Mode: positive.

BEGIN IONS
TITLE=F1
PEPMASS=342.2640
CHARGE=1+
81.0700 100 C6H9+
135.1168 82 C10H15+
275.2002 76 C18H27O2+
133.1012 69 C10H13+
93.0699 68 C7H9+
95.0855 65 C7H11+
119.0855 64 C9H11+
107.0855 63 C8H11+
147.1169 53 C11H15+
105.0699 52 C8H9+
121.1012 51 C9H13+
109.1012 50 C8H13+
79.0544 44 C6H7+
91.0542 42 C7H7+
END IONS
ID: The ion is C19H36NO4+. Confidence 1.00. Retention 312 s.

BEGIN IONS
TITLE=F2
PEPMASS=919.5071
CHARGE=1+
134.9818 100 CH5NaO4P+
471.2482 95
337.2733 35
472.2516 24
359.2557 11 C21H36NaO3+
95.0855 9 C7H11+
338.2770 9
81.0700 9 C6H9+
109.1012 4 C8H13+
83.0856 4
93.0700 3
END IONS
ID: The ion is C44H82NaO14P2+. Confidence 0.91. Retention 312 s.

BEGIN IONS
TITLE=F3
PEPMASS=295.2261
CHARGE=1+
295.2261 100 C18H31O3+ (precursor)
277.2158 73 C18H29O2+
165.1275 21 C11H17O+
278.2191 20
151.1118 18 C10H15O+
93.0699 16 C7H9+
81.0701 15 C6H9+
95.0855 13 C7H11+
95.0491 12 C6H7O+
113.0961 11 C7H13O+
85.1013 11 C6H13+
107.0855 11 C8H11+
79.0544 10 C6H7+
109.1012 10 C8H13+
END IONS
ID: The ion is C18H31O3+. Confidence 0.99. Retention 313 s.

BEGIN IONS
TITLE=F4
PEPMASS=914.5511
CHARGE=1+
337.2734 100 C21H37O3+
338.2769 26
169.0261 23 C4H10O5P+
112.9998 11 CH6O4P+
81.0701 11 C6H9+
95.0856 11 C7H11+
109.1012 6 C8H13+
83.0857 5 C6H11+
263.2366 5 C18H31O+
93.0700 4
123.1168 3
97.1012 3
121.1013 3
107.0855 3
END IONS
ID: Ion C44H86NO14P2+, likely [2M+NH4]+ of C22H41O7P; structure open. Class: Glycerophospholipids. This ion alone may not settle the call. Confidence 0.91. Retention 313 s.

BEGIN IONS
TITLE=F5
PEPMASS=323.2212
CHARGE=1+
291.1949 100 C18H27O3+
292.1982 25
305.2103 14 C19H29O3+
125.0961 14 C8H13O+
97.1012 12 C7H13+
223.1329 11 C13H19O3+
107.0855 8 C8H11+
81.0700 7 C6H9+
93.0699 7 C7H9+
273.1846 6 C18H25O2+
79.0544 6 C6H7+
83.0856 5 C6H11+
119.0855 5 C9H11+
95.0856 5 C7H11+
END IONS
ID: The ion is C19H31O4+. Confidence 1.00. Retention 318 s.

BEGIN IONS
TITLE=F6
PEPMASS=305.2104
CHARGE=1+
305.2105 100 C19H29O3+ (precursor)
91.0543 48 C7H7+
275.1996 32 C18H27O2+
81.0701 31 C6H9+
273.1844 26
151.1136 22
212.2376 21
83.0493 18 C5H7O+
95.0856 18 C7H11+
145.1012 18 C11H13+
119.0869 17
107.0857 16 C8H11+
163.1118 15 C11H15O+
147.0805 15 C10H11O+
END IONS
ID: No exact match. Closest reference: FA 18:3;O2 ([M+H-H2O]+ 293.2111), shifted by +12.0000 (+C). That gives C19H29O3+. The link is tentative. Retention 319 s.

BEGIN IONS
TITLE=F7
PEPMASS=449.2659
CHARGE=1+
337.2733 100 C21H37O3+
169.0261 68 C4H10O5P+
112.9998 53 CH6O4P+
338.2769 31
81.0700 31 C6H9+
95.0855 31 C7H11+
109.1012 16 C8H13+
83.0857 12 C6H11+
93.0699 8 C7H9+
97.1012 8 C7H13+
263.2367 8 C18H31O+
123.1168 8 C9H15+
134.9818 8
121.1012 7 C9H13+
END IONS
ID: Ion C22H42O7P+, likely [M+H]+ of C22H41O7P; structure open. Class: Glycerophospholipids. Confidence 0.98. Retention 322 s.
Possible structures for C22H41O7P [M+H]+ (probability): CCCCCC=CCC=CCCCCCCCC(=O)OCC(O)COP(=O)(O)OC: 44% | CCCCCC=CCC=CCCCCCCCC(=O)OC(CO)COP(=O)(O)OC (in silico): 5% | other: 51%

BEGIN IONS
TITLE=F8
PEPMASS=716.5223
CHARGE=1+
575.5035 100 C37H67O4+
576.5070 51
95.0855 39 C7H11+
81.0700 39 C6H9+
184.0734 23 C5H15NO4P+
109.1012 20 C8H13+
83.0857 14 C6H11+
282.2787 13 C18H36NO+
123.1168 12 C9H15+
85.1013 11 C6H13+
577.5127 10
600.5068 9
93.0699 9 C7H9+
601.5123 8
END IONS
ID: The ion is C39H75NO8P+. Class: Glycerophospholipids. Confidence 1.00. Retention 323 s.

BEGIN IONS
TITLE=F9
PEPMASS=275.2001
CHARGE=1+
275.2002 100 C18H27O2+ (precursor)
137.0597 35 C8H9O2+
147.1168 15 C11H15+
93.0700 14 C7H9+
81.0701 12 C6H9+
133.1013 12 C10H13+
95.0856 11 C7H11+
257.1898 11 C18H25O+
131.0855 10 C10H11+
119.0855 10 C9H11+
107.0855 10 C8H11+
105.0699 9 C8H9+
121.1012 9 C9H13+
135.1171 9 C10H15+
END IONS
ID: The ion is C18H27O2+. Confidence 1.00. Retention 324 s.

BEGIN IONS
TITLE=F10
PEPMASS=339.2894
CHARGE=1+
339.2895 100 C21H39O3+ (precursor)
133.1012 77 C10H13+
151.1118 69 C10H15O+
109.1012 44 C8H13+
81.0700 44 C6H9+
95.0855 42 C7H11+
83.0856 37 C6H11+
107.0855 32 C8H11+
97.1012 27 C7H13+
93.0699 27 C7H9+
121.1011 26 C9H13+
135.1167 20 C10H15+
123.1168 18 C9H15+
183.1380 18 C11H19O2+
END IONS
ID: The ion is C21H39O3+. Confidence 1.00. Retention 325 s.

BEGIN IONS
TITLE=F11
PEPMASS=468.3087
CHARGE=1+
339.2896 100 C21H39O3+
340.2929 31
169.0261 31 C4H10O5P+
112.9998 14 CH6O4P+
95.0856 12 C7H11+
83.0856 11 C6H11+
81.0700 9 C6H9+
97.1012 8 C7H13+
121.1012 8 C9H13+
135.1168 7 C10H15+
109.1012 7 C8H13+
93.0699 4
107.0855 4
149.1326 3
END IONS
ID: Ion C22H47NO7P+, likely [M+NH4]+ of C22H43O7P; structure open. Class: Glycerophospholipids. Confidence 0.98. Retention 326 s.
Possible structures for C22H43O7P [M+NH4]+ (probability): CCCCCCCCC=CCCCCCCCC(=O)OCC(O)COP(=O)(O)OC: 49% | CCCCCCCCC=CCCCCCCCC(=O)OC(CO)COP(=O)(O)OC: 7% | other: 44%

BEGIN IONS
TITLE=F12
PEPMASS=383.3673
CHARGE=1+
383.3672 100 C28H47+ (precursor)
147.1168 45 C11H15+
161.1325 41 C12H17+
135.1168 30 C10H15+
109.1012 29 C8H13+
95.0855 27 C7H11+
81.0700 19 C6H9+
175.1482 18 C13H19+
149.1326 15 C11H17+
123.1168 14 C9H15+
243.2107 12 C18H27+
97.1012 12 C7H13+
203.1795 12 C15H23+
133.1011 11 C10H13+
END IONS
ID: The ion is C28H47+. Class: Steroids and steroid derivatives. Confidence 1.00. Retention 328 s.
Possible structures (probability): Campesterol, CC(C)C(C)CCC(C)C1CCC2C3CC=C4CC(O)CCC4(C)C3CCC12C as [M+H-H2O]+: 26% | 6alpha-hydroxycampestanol, CC(C)C(C)CCC(C)C1CCC2C3CC(O)C4CC(O)CCC4(C)C3CCC12C as [M+H-2H2O]+: 4% | other: 70%

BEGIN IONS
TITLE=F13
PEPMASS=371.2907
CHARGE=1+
200.1281 100 C10H18NO3+
182.1176 86 C10H16NO2+
136.1121 41 C9H14N+
155.1067 34 C9H15O2+
164.1070 25 C10H14NO+
137.0962 15 C9H13O+
201.1312 13
109.1012 12 C8H13+
183.1210 11
312.2524 10 C18H34NO3+
95.0855 10 C7H11+
242.1384 9 C12H20NO4+
121.1013 9 C9H13+
283.2621 6 C18H35O2+
END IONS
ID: The ion is C20H39N2O4+. Class: Fatty Acyls. Confidence 1.00. Retention 329 s.

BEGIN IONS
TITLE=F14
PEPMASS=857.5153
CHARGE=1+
283.0185 100 C6H13NaO9P+
81.0701 11 C6H9+
95.0855 11 C7H11+
597.4877 8
599.5033 8
284.0226 7
575.5028 6
857.5139 6 C43H79NaO13P+ (precursor)
109.1012 5 C8H13+
203.0526 5 C6H12NaO6+
93.0699 4 C7H9+
265.0085 4
83.0857 4
598.4876 4
END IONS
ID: [M+Na]+ of PI 34:2, C43H79O13P. Confidence 0.95. Retention 330 s.

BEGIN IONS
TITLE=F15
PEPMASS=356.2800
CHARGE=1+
81.0701 100 C6H9+
275.2002 93
95.0856 83 C7H11+
307.2260 57
109.1012 56 C8H13+
263.2368 43 C18H31O+
83.0857 42 C6H11+
121.1012 42 C9H13+
245.2263 42 C18H29+
133.1012 36 C10H13+
93.0699 35 C7H9+
119.0856 34 C9H11+
147.1169 33 C11H15+
107.0855 30 C8H11+
END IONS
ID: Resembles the [M+H]+ spectrum of FA 18:2 amide of glycine (m/z 338.2690); the precursor differs by +H2O. That gives C20H38NO4+. The link is tentative. Retention 330 s.

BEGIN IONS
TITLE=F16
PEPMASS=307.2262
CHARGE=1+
277.2159 100
275.2002 74 C18H27O2+
81.0700 55 C6H9+
95.0856 34 C7H11+
93.0699 34 C7H9+
107.0855 32 C8H11+
133.1011 31 C10H13+
307.2265 30 C19H31O3+ (precursor)
151.1118 29 C10H15O+
165.1275 27 C11H17O+
105.0700 26 C8H9+
121.1012 26 C9H13+
95.0492 24 C6H7O+
79.0544 24 C6H7+
END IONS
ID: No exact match. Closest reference: FA 18:3;O2 ([M+H-H2O]+ 293.2111), shifted by +14.0157 (+CH2). That gives C19H31O3+. The scaffold is a hypothesis. May be an in-source fragment of F15. Retention 331 s.

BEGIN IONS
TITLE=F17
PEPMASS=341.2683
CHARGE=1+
277.2158 100 C18H29O2+
309.2416 46 C19H33O3+
278.2192 24
151.1118 19 C10H15O+
165.1274 19 C11H17O+
95.0856 18 C7H11+
81.0700 16 C6H9+
133.1013 15 C10H13+
341.2658 15 C20H37O4+ (precursor)
113.0961 15 C7H13O+
85.1013 13 C6H13+
109.1012 13 C8H13+
310.2444 12
107.0856 11 C8H11+
END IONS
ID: Ion C20H37O4+, likely [M+H]+ of C20H36O4; structure open. Confidence 0.98. Retention 333 s.

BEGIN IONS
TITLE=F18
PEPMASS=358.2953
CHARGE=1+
277.2157 100 C18H29O2+
309.2417 51 C19H33O3+
278.2189 26
165.1274 20 C11H17O+
113.0961 19 C7H13O+
137.0961 15 C9H13O+
95.0855 14 C7H11+
81.0700 14 C6H9+
310.2450 13
121.1012 13 C9H13+
85.1013 13 C6H13+
93.0699 13 C7H9+
109.1012 12 C8H13+
107.0855 9 C8H11+
END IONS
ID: Ion C20H40NO4+, likely [M+NH4]+ of C20H36O4; structure open. Confidence 0.96. Retention 335 s.
Possible structures for C20H36O4 [M+NH4]+ (probability): dimethyl (E)-octadec-9-enedioate, COC(=O)CCCCCCCC=CCCCCCCCC(=O)OC: 10% | other: 90%

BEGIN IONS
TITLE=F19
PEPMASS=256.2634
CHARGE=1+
256.2634 100 C16H34NO+ (precursor)
88.0758 10 C4H10NO+
102.0914 7 C5H12NO+
116.1070 2 C6H14NO+
130.1226 1 C7H16NO+
100.0757 1 C5H10NO+
85.1012 1 C6H13+
83.0857 1 C6H11+
97.1012 1 C7H13+
144.1382 1 C8H18NO+
89.0791 1
END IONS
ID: Tentative: Palmitamide (C16H33NO, [M+H]+), CCCCCCCCCCCCCCCC(N)=O, or a close isomer. Shorthand FA 16:0 amide. Chain isomers are possible. Class: Lipids and lipid-like molecules > Fatty Acyls. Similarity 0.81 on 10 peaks. Retention 338 s.

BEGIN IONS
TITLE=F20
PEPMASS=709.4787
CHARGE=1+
134.9818 100 CH5NaO4P+
597.4857 68
599.5022 44 C37H68NaO4+
81.0700 39 C6H9+
598.4890 35
95.0856 34 C7H11+
709.4785 22 C38H71NaO8P+ (precursor)
109.1012 18 C8H13+
575.5031 14
93.0699 14 C7H9+
79.0544 10 C6H7+
121.1012 10 C9H13+
83.0856 10 C6H11+
123.1168 9 C9H15+
END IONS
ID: Ion C38H71NaO8P+, likely [M+Na]+ of C38H71O8P; structure open. Class: Glycerophospholipids. Confidence 0.93. Retention 339 s.
Possible structures for C38H71O8P [M+Na]+ (probability): CCCCCC=CCC=CCCCCCCCC(=O)OC(COC(=O)CCCCCCCCCCCCCCC)COP(=O)(O)OC: 30% | CCCCCC=CCC=CCCCCCCCC(=O)OCC(COP(=O)(O)OC)OC(=O)CCCCCCCCCCCCCCC (in silico): 5% | CCCCCCC=CCC=CCCCCCCCC(=O)OC(COC(=O)CCCCCCCCCCCCCC)COP(=O)(O)OC: 4% | CCCCCC=CCC=CCCCCCCCCCC(=O)OC(COC(=O)CCCCCCCCCCCCC)COP(=O)(O)OC: 3% | other: 58%

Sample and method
Sample origin: Zea mays
Acquired on: Q-Exactive
Preparation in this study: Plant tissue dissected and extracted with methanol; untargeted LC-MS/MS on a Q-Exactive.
Material: corn plant tissue
Treatment: untreated control
Extract: methanol
Data set: Corn-Bacillus Interaction V
Keywords: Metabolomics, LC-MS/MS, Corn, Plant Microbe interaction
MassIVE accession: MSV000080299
